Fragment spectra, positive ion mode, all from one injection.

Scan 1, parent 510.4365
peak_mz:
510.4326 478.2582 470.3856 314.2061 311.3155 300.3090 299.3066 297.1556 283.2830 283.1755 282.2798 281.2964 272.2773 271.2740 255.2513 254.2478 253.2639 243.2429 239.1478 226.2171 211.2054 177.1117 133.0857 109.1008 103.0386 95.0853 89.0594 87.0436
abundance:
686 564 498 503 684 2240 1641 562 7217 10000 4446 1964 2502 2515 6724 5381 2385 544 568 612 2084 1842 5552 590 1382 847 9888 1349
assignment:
[C27H60NO7+ precursor] - - - - - - - - [C12H27O7+] - - - - - [C16H32NO+] - - [C10H23O6+] [C14H28NO+] [C14H27O+] - - [C8H13+] [C4H7O3+] [C7H11+] - [C4H7O2+]
Call: Ion formula C27H60NO7+; adduct and structure open. (p = 0.94). RT 740 s.

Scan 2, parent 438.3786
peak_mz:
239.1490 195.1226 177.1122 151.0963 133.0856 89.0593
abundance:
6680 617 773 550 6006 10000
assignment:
[C10H23O6+] [C8H19O5+] - [C6H15O4+] - -
Call: C23H52NO6+; most likely C23H48O6 as [M+NH4]+. No structure assigned. Class: Organooxygen compounds. (p = 0.90). RT 793 s.
Candidates for C23H48O6 [M+NH4]+, with the chance of each: 2-[2-[2-[2-(2-tridecoxyethoxy)ethoxy]ethoxy]ethoxy]ethanol, CCCCCCCCCCCCCOCCOCCOCCOCCOCCO: 0.13 | CCCCCCCCCCCC(C)OCCOCCOCCOCCOCCO (in silico): 0.08 | CCCCCCCC(CCCCC)OCCOCCOCCOCCOCCO: 0.03 | not listed: 0.76

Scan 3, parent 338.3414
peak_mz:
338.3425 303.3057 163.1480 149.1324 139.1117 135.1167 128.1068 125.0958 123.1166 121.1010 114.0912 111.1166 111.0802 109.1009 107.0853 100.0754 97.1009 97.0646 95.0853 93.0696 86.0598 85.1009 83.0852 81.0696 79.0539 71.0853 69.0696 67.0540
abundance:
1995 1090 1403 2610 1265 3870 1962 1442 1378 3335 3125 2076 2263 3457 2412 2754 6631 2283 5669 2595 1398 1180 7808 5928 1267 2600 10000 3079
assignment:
[C22H44NO+ precursor] - [C12H19+] [C11H17+] [C9H15O+] [C10H15+] [C7H14NO+] [C8H13O+] [C9H15+] [C9H13+] [C6H12NO+] [C8H15+] [C7H11O+] [C8H13+] [C8H11+] [C5H10NO+] [C7H13+] [C6H9O+] [C7H11+] [C7H9+] [C4H8NO+] [C6H13+] [C6H11+] [C6H9+] - [C5H11+] [C5H9+] [C5H7+]
Call: FA 22:1 amide, C22H43NO, [M+H]+ (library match). RT 744 s.

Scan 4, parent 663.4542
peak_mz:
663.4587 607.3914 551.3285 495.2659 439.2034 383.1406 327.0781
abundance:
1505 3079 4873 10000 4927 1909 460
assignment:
[C42H64O4P+ precursor] [C38H56O4P+ (C4H8 lost)] [C34H48O4P+] [C30H40O4P+] [C26H32O4P+] [C22H24O4P+] -
Call: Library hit: Tris(2,4-di-tert-butylphenyl)phosphate; C42H63O4P; [M+H]+; CC(C)(C)c1ccc(OP(=O)(Oc2ccc(C(C)(C)C)cc2C(C)(C)C)Oc2ccc(C(C)(C)C)cc2C(C)(C)C)c(C(C)(C)C)c1. (Organic acids and derivatives / Organic phosphoric acids and derivatives). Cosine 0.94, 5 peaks. RT 790 s.

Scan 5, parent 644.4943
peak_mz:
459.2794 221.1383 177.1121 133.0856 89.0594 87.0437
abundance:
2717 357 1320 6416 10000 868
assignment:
[C20H43O11+] [C10H21O5+] [C8H17O4+] [C6H13O3+] [C4H9O2+] [C4H7O2+]
Call: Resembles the [M+NH4]+ spectrum of Polidocanol (CCCCCCCCCCCCOCCOCCOCCOCCOCCOCCOCCOCCOCCO, m/z 600.4681); the precursor differs by +C2H4O. So [M+NH4]+ of C32H66O11. The link is tentative. RT 723 s.

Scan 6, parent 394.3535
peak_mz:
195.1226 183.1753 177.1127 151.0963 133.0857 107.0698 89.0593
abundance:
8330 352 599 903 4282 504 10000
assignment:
[C8H19O5+] - - [C6H15O4+] - [C4H11O3+] -
Call: C21H48NO5+; most likely C21H44O5 as [M+NH4]+. No structure assigned. Class: Organooxygen compounds. (p = 0.98). RT 720 s.
Candidates for C21H44O5 [M+NH4]+, with the chance of each: 2-[2-[2-(2-tridecoxyethoxy)ethoxy]ethoxy]ethanol, CCCCCCCCCCCCCOCCOCCOCCOCCO: 0.13 | 2-[2-[2-(2-tridecan-7-yloxyethoxy)ethoxy]ethoxy]ethanol, CCCCCCC(CCCCCC)OCCOCCOCCOCCO: 0.06 | CCCCCCCCCCCC(C)OCCOCCOCCOCCO (in silico): 0.04 | not listed: 0.77

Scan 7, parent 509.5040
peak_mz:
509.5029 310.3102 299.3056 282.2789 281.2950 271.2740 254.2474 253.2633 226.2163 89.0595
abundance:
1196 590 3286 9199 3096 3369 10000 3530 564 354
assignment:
[C32H65N2O2+ precursor] [C20H40NO+] [C18H39N2O+] [C18H36NO+] [C18H37N2+] [C16H35N2O+] [C16H32NO+] [C16H33N2+] [C14H28NO+] -
Call: C32H65N2O2+; most likely C32H64N2O2 as [M+H]+. No structure assigned. Class: Fatty Acyls. (p = 0.93). RT 743 s.
Candidates for C32H64N2O2 [M+H]+, with the chance of each: N-[2-(tetradecanoylamino)ethyl]hexadecanamide, CCCCCCCCCCCCCCCC(=O)NCCNC(=O)CCCCCCCCCCCCC: 0.50 | not listed: 0.50

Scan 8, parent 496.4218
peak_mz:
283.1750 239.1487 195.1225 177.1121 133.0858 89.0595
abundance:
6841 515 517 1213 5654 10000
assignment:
[C12H27O7+] [C10H23O6+] [C8H19O5+] - - -
Call: C26H58NO7+; most likely C26H54O7 as [M+NH4]+. No structure assigned. Class: Organooxygen compounds. (p = 0.92). RT 731 s.
Candidates for C26H54O7 [M+NH4]+, with the chance of each: 3,6,9,12,15,18-Hexaoxadotriacontan-1-ol, CCCCCCCCCCCCCCOCCOCCOCCOCCOCCOCCO: 0.30 | CCCCCCCCCCCCC(C)OCCOCCOCCOCCOCCOCCO (in silico): 0.07 | not listed: 0.63

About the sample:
Sample origin: Amycolatopsis japonicum
Mass spectrometer: Orbitrap ID-X
Study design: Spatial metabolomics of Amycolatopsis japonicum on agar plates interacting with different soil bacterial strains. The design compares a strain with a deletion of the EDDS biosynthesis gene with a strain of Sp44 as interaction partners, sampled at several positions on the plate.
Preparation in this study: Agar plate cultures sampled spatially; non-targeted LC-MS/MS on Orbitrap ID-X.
Setting: agar plate
Dataset: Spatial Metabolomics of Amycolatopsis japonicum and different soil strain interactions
